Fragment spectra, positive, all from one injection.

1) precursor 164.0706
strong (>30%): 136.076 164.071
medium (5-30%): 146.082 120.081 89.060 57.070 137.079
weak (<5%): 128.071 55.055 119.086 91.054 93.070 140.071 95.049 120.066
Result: The ion is C9H10NO2+. Confidence 0.95. Retention 2.9 min.
Fragment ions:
164.071: precursor
136.076: C8H10NO+ (loss of CO)
120.081: C8H10N+ (loss of CO2)
55.055: C4H7+ (loss of C5H3NO2)

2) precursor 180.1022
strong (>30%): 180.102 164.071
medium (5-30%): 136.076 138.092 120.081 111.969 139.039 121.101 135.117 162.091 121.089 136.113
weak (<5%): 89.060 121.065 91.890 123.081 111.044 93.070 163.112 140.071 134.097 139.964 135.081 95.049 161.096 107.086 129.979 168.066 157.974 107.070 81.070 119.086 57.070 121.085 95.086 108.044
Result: The ion is C10H14NO2+. Confidence 1.00. Retention 3.0 min.
Fragment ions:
180.102: precursor
164.071: C9H10NO2+ (loss of CH4)
162.091: C10H12NO+ (loss of H2O)
140.071: C7H10NO2+ (loss of C3H4)
138.092: C8H12NO+ (loss of C2H2O)
136.113: C9H14N+ (loss of CO2)
136.076: C8H10NO+ (loss of C2H4O)
135.081: C9H11O+ (loss of CH3NO)
134.097: C9H12N+ (loss of CH2O2)
123.081: C8H11O+ (loss of C2H3NO)
121.101: C9H13+ (loss of CHNO2)
121.089: C8H11N+•
121.065: C8H9O+ (loss of C2H5NO)
120.081: C8H10N+ (loss of C2H4O2)
111.044: C6H7O2+ (loss of C4H7N)
107.086: C8H11+ (loss of C2H3NO2)
95.049: C6H7O+ (loss of C4H7NO)
93.070: C7H9+ (loss of C3H5NO2)
81.070: C6H9+ (loss of C4H5NO2)

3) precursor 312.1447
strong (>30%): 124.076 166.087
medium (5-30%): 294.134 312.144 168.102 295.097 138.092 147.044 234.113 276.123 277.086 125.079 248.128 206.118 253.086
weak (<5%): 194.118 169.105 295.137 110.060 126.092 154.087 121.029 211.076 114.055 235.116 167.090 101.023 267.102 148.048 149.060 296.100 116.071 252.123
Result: C15H22NO6+; most likely C15H21NO6 as [M+H]+. No structure assigned. Confidence 0.79. Retention 3.0 min.
Fragment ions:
312.144: precursor
294.134: C15H20NO5+ (loss of H2O)
276.123: C15H18NO4+ (loss of 2 H2O)
248.128: C14H18NO3+ (loss of CH2O2 + H2O)
234.113: C13H16NO3+ (loss of C2H6O3)
206.118: C12H16NO2+ (loss of C3H6O4)
168.102: C9H14NO2+ (loss of C6H8O4)
166.087: C9H12NO2+ (loss of C6H10O4)
147.044: C9H7O2+ (loss of C6H15NO4)
138.092: C8H12NO+ (loss of C7H10O5)
124.076: C7H10NO+ (loss of C8H12O5)

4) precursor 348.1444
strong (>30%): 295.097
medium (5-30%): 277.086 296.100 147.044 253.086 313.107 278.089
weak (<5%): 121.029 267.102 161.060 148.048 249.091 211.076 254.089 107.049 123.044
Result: C18H22NO6+; most likely C18H18O6 as [M+NH4]+. No structure assigned. Confidence 0.98. Retention 3.0 min.
Structure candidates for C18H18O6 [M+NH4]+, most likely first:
O=C(O)CCc1ccc(Oc2cc(CCC(=O)O)ccc2O)cc1 (0.09)
O=C(O)CCc1ccc(O)c(-c2cc(CCC(=O)O)ccc2O)c1 (0.08)
O=C(O)CC(c1cccc(O)c1)C(CC(=O)O)c1cccc(O)c1 (in silico) (0.03)
other (0.80)
Fragment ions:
313.107: C18H17O5+ (loss of H2O + NH3)
295.097: C18H15O4+ (loss of 2 H2O + NH3)
277.086: C18H13O3+ (loss of H9NO3)
267.102: C17H15O3+ (loss of CH7NO3)
253.086: C16H13O3+ (loss of C2H9NO3)
147.044: C9H7O2+
121.029: C7H5O2+

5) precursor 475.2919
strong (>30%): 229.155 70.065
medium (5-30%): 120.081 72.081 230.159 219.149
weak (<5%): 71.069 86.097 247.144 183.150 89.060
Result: The ion is C25H39N4O5+. Class: Polypeptides. Confidence 1.00. Retention 3.0 min.
Fragment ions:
229.155: C11H21N2O3+
219.149: C13H19N2O+
120.081: C8H10N+
72.081: C4H10N+
70.065: C4H8N+

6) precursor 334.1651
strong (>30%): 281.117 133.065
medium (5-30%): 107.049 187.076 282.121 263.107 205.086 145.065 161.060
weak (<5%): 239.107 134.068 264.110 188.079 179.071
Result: C18H24NO5+; most likely C18H20O5 as [M+NH4]+. No structure assigned. Confidence 0.97. Retention 3.0 min.
Fragment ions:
281.117: C18H17O3+ (loss of 2 H2O + NH3)
263.107: C18H15O2+ (loss of H9NO3)
239.107: C16H15O2+ (loss of C2H9NO3)
205.086: C12H13O3+ (loss of C6H11NO2)
187.076: C12H11O2+ (loss of C6H13NO3)
161.060: C10H9O2+ (loss of C8H15NO3)
145.065: C10H9O+ (loss of C8H15NO4)
133.065: C9H9O+
107.049: C7H7O+

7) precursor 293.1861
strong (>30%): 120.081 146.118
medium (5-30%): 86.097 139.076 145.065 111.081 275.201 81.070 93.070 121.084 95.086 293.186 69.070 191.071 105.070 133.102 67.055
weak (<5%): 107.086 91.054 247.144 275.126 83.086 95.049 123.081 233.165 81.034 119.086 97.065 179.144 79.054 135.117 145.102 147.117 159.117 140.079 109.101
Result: C16H25N2O3+; most likely C16H24N2O3 as [M+H]+. No structure assigned. Class: Carboxylic acids and derivatives. Confidence 0.95. Retention 3.1 min.
Structure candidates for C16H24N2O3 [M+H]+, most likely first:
COC(=O)C(CC(C)C)NC(=O)C(N)Cc1ccccc1 (0.20)
other (0.80)
Fragment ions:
293.186: precursor
247.144: C14H19N2O2+ (loss of C2H6O)
191.071: C11H11O3+ (loss of C5H14N2)
146.118: C7H16NO2+ (loss of C9H9NO)
145.065: C10H9O+ (loss of C6H16N2O2)
139.076: C8H11O2+ (loss of C8H14N2O)
133.102: C10H13+ (loss of C6H12N2O3)
120.081: C8H10N+ (loss of C8H15NO3)
111.081: C7H11O+ (loss of C9H14N2O2)
107.086: C8H11+ (loss of C8H14N2O3)
105.070: C8H9+ (loss of C8H16N2O3)
95.086: C7H11+ (loss of C9H14N2O3)
93.070: C7H9+
91.054: C7H7+
86.097: C5H12N+
81.070: C6H9+
69.070: C5H9+
67.055: C5H7+

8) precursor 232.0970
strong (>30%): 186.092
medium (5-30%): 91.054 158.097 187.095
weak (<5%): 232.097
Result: C13H14NO3+; most likely C13H13NO3 as [M+H]+. No structure assigned. Confidence 0.89. Retention 3.1 min.
Fragment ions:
232.097: precursor
186.092: C12H12NO+ (loss of CH2O2)
158.097: C11H12N+ (loss of C2H2O3)
91.054: C7H7+ (loss of C6H7NO3)

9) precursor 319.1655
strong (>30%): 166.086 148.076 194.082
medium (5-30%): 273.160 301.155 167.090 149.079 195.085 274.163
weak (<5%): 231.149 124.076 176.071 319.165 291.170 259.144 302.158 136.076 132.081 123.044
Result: C17H23N2O4+; most likely C17H22N2O4 as [M+H]+. No structure assigned. Confidence 0.96. Retention 3.2 min.
Fragment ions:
319.165: precursor
301.155: C17H21N2O3+ (loss of H2O)
273.160: C16H21N2O2+ (loss of CH2O2)
231.149: C14H19N2O+ (loss of C3H4O3)
194.082: C10H12NO3+ (loss of C7H11NO)
166.086: C9H12NO2+ (loss of C8H11NO2)
148.076: C9H10NO+ (loss of C8H13NO3)
124.076: C7H10NO+ (loss of C10H13NO3)

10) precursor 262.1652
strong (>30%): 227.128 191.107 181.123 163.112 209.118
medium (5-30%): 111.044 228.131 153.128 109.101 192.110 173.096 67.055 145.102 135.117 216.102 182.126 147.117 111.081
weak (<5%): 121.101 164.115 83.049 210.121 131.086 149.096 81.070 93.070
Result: C12H24NO5+; most likely C12H20O5 as [M+NH4]+. No structure assigned. Confidence 0.99. Retention 3.2 min.
Structure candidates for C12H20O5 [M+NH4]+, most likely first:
4-Oxododecanedioic acid, O=C(O)CCCCCCCC(=O)CCC(=O)O (0.30)
6-Oxododecanedioic acid, O=C(O)CCCCCC(=O)CCCCC(=O)O (0.04)
other (0.66)
Fragment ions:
227.128: C12H19O4+ (loss of H2O + NH3)
209.118: C12H17O3+ (loss of 2 H2O + NH3)
191.107: C12H15O2+ (loss of H9NO3)
181.123: C11H17O2+ (loss of CH7NO3)
173.096: C12H13O+ (loss of H11NO4)
163.112: C11H15O+ (loss of CH9NO4)
153.128: C10H17O+ (loss of C2H7NO4)
147.117: C11H15+ (loss of CH9NO5)
145.102: C11H13+ (loss of CH11NO5)
135.117: C10H15+ (loss of C2H9NO5)
121.101: C9H13+ (loss of C3H11NO5)
111.081: C7H11O+ (loss of C5H13NO4)
111.044: C6H7O2+ (loss of C6H17NO3)
109.101: C8H13+ (loss of C4H11NO5)
83.049: C5H7O+ (loss of C7H17NO4)
67.055: C5H7+ (loss of C7H17NO5)

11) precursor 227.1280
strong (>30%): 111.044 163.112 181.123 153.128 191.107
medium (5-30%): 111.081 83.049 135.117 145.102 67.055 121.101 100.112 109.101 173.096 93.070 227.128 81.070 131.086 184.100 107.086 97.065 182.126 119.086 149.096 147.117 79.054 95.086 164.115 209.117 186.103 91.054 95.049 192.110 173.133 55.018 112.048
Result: The ion is C12H19O4+. Possibly formed in the source. Confidence 1.00. Retention 3.2 min.
Fragment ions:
227.128: precursor
209.117: C12H17O3+ (loss of H2O)
191.107: C12H15O2+ (loss of 2 H2O)
181.123: C11H17O2+ (loss of CH2O2)
173.096: C12H13O+ (loss of 3 H2O)
163.112: C11H15O+ (loss of CH2O2 + H2O)
153.128: C10H17O+ (loss of C2H2O3)
149.096: C10H13O+ (loss of C2H6O3)
147.117: C11H15+ (loss of CH4O4)
145.102: C11H13+ (loss of CH6O4)
135.117: C10H15+ (loss of C2H4O4)
131.086: C10H11+ (loss of C2H8O4)
121.101: C9H13+ (loss of C3H6O4)
119.086: C9H11+ (loss of C3H8O4)
111.081: C7H11O+ (loss of C5H8O3)
111.044: C6H7O2+ (loss of C6H12O2)
109.101: C8H13+ (loss of C4H6O4)
107.086: C8H11+ (loss of C4H8O4)
97.065: C6H9O+ (loss of C6H10O3)
95.086: C7H11+ (loss of C5H8O4)
95.049: C6H7O+ (loss of C6H12O3)
93.070: C7H9+ (loss of C5H10O4)
91.054: C7H7+ (loss of C5H12O4)
83.049: C5H7O+ (loss of C7H12O3)
81.070: C6H9+ (loss of C6H10O4)
79.054: C6H7+ (loss of C6H12O4)
67.055: C5H7+ (loss of C7H12O4)
55.018: C3H3O+ (loss of C9H16O3)

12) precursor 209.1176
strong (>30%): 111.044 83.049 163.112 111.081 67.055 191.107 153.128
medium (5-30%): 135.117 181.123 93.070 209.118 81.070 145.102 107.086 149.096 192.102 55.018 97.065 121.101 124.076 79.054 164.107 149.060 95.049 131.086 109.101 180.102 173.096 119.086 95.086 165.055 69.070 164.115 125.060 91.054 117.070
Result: The ion is C12H17O3+. Possibly formed in the source. Confidence 1.00. Co-elutes with scan 10, which gives this ion as a fragment: possibly formed in the source. Retention 3.2 min.
Fragment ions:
209.118: precursor
191.107: C12H15O2+ (loss of H2O)
181.123: C11H17O2+ (loss of CO)
173.096: C12H13O+ (loss of 2 H2O)
165.055: C9H9O3+ (loss of C3H8)
163.112: C11H15O+ (loss of CH2O2)
153.128: C10H17O+ (loss of C2O2)
149.096: C10H13O+ (loss of C2H4O2)
149.060: C9H9O2+ (loss of C3H8O)
145.102: C11H13+ (loss of CH2O2 + H2O)
135.117: C10H15+ (loss of C2H2O3)
131.086: C10H11+ (loss of C2H6O3)
125.060: C7H9O2+ (loss of C5H8O)
121.101: C9H13+ (loss of C3H4O3)
119.086: C9H11+ (loss of C3H6O3)
117.070: C9H9+ (loss of C3H8O3)
111.081: C7H11O+ (loss of C5H6O2)
111.044: C6H7O2+ (loss of C6H10O)
109.101: C8H13+ (loss of C4H4O3)
107.086: C8H11+ (loss of C4H6O3)
97.065: C6H9O+ (loss of C6H8O2)
95.086: C7H11+ (loss of C5H6O3)
95.049: C6H7O+ (loss of C6H10O2)
93.070: C7H9+ (loss of C5H8O3)
91.054: C7H7+ (loss of C5H10O3)
83.049: C5H7O+ (loss of C7H10O2)
81.070: C6H9+ (loss of C6H8O3)
79.054: C6H7+ (loss of C6H10O3)
69.070: C5H9+ (loss of C7H8O3)
67.055: C5H7+ (loss of C7H10O3)
55.018: C3H3O+ (loss of C9H14O2)

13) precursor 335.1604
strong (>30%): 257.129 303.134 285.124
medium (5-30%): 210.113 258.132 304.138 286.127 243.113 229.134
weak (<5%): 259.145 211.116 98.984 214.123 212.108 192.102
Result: C17H23N2O5+; most likely C17H22N2O5 as [M+H]+. No structure assigned. Confidence 0.99. Retention 3.2 min.
Fragment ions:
303.134: C16H19N2O4+ (loss of CH4O)
285.124: C16H17N2O3+ (loss of CH6O2)
259.145: C15H19N2O2+ (loss of C2H4O3)
257.129: C15H17N2O2+ (loss of C2H6O3)
243.113: C14H15N2O2+ (loss of C3H8O3)
229.134: C14H17N2O+ (loss of C3H6O4)
210.113: C11H16NO3+ (loss of C6H7NO2)

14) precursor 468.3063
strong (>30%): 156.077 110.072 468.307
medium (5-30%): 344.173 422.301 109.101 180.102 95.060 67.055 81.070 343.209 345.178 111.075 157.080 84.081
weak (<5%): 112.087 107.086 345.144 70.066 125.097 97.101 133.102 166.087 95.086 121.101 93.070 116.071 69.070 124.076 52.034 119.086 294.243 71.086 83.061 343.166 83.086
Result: C24H42N3O6+; most likely C24H41N3O6 as [M+H]+. No structure assigned. Confidence 0.92. Retention 3.3 min.
Fragment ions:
468.307: precursor
422.301: C23H40N3O4+ (loss of CH2O2)
180.102: C10H14NO2+
156.077: C6H10N3O2+
125.097: C8H13O+
112.087: C5H10N3+
110.072: C5H8N3+
109.101: C8H13+
107.086: C8H11+
97.101: C7H13+
95.060: C5H7N2+
84.081: C5H10N+
81.070: C6H9+
70.066: C4H8N+
67.055: C5H7+

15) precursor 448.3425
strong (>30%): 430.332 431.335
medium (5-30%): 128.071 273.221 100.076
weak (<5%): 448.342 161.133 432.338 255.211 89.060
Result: The ion is C27H46NO4+. Class: Steroids and steroid derivatives. Confidence 1.00. Retention 3.3 min.
Fragment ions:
448.342: precursor
430.332: C27H44NO3+ (loss of H2O)
273.221: C19H29O+ (loss of C8H17NO3)
128.071: C6H10NO2+
100.076: C5H10NO+

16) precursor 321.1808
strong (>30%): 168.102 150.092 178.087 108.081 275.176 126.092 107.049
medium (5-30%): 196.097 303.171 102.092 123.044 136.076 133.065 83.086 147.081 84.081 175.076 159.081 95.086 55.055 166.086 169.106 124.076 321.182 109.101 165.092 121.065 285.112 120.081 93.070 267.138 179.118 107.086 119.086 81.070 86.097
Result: Best ion formula, uncertain: C17H25N2O4+. Confidence 0.78. Retention 3.3 min.
Fragment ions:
321.182: precursor
303.171: C17H23N2O3+ (loss of H2O)
275.176: C16H23N2O2+ (loss of CH2O2)
196.097: C10H14NO3+ (loss of C7H11NO)
179.118: C10H15N2O+ (loss of C7H10O3)
178.087: C10H12NO2+ (loss of C7H13NO2)
175.076: C11H11O2+ (loss of C6H14N2O2)
168.102: C9H14NO2+ (loss of C8H11NO2)
166.086: C9H12NO2+ (loss of C8H13NO2)
165.092: C10H13O2+ (loss of C7H12N2O2)
159.081: C11H11O+ (loss of C6H14N2O3)
150.092: C9H12NO+ (loss of C8H13NO3)
147.081: C10H11O+ (loss of C7H14N2O3)
136.076: C8H10NO+ (loss of C9H15NO3)
133.065: C9H9O+ (loss of C8H16N2O3)
126.092: C7H12NO+ (loss of C10H13NO3)
124.076: C7H10NO+ (loss of C10H15NO3)
123.044: C7H7O2+ (loss of C10H18N2O2)
121.065: C8H9O+
120.081: C8H10N+
119.086: C9H11+
109.101: C8H13+
108.081: C7H10N+
107.086: C8H11+
107.049: C7H7O+
102.092: C5H12NO+
95.086: C7H11+
93.070: C7H9+
86.097: C5H12N+
84.081: C5H10N+
83.086: C6H11+
81.070: C6H9+
55.055: C4H7+

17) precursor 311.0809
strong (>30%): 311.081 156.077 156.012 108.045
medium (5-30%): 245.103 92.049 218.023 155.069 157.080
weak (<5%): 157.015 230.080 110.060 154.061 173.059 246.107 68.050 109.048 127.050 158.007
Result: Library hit: Sulfadimethoxine; C12H14N4O4S; [M+H]+; COc1cc(NS(=O)(=O)c2ccc(N)cc2)nc(OC)n1. Ambiguous: Sulfadoxine (COc1ncnc(NS(=O)(=O)c2ccc(N)cc2)c1OC) fits too. Compound class: Benzenoids > Benzene and substituted derivatives. Retention 3.4 min.
Fragment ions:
311.081: precursor
245.103: C12H13N4O2+ (loss of H2O2S)
218.023: C6H8N3O4S+ (loss of C6H7N)
156.077: C6H10N3O2+ (loss of C6H5NO2S)
156.012: C6H6NO2S+ (loss of C6H9N3O2)
154.061: C6H8N3O2+ (loss of C6H7NO2S)
127.050: C5H7N2O2+ (loss of C7H8N2O2S)
110.060: C6H8NO+
108.045: C6H6NO+
92.049: C6H6N+

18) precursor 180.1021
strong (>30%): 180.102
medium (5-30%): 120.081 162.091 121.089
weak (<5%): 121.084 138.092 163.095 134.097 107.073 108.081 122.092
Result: The ion is C10H14NO2+. Confidence 1.00. Retention 3.5 min.
Fragment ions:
180.102: precursor
162.091: C10H12NO+ (loss of H2O)
138.092: C8H12NO+ (loss of C2H2O)
134.097: C9H12N+ (loss of CH2O2)
121.089: C8H11N+•
120.081: C8H10N+ (loss of C2H4O2)
108.081: C7H10N+ (loss of C3H4O2)

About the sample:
Organism or sample type: Homo sapiens
Mass spectrometer: Q Exactive
Preparation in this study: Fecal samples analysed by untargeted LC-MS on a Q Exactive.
Clinical group: inflammatory bowel disease
Material: feces
Title: IBD Stool Samples Metabolomics
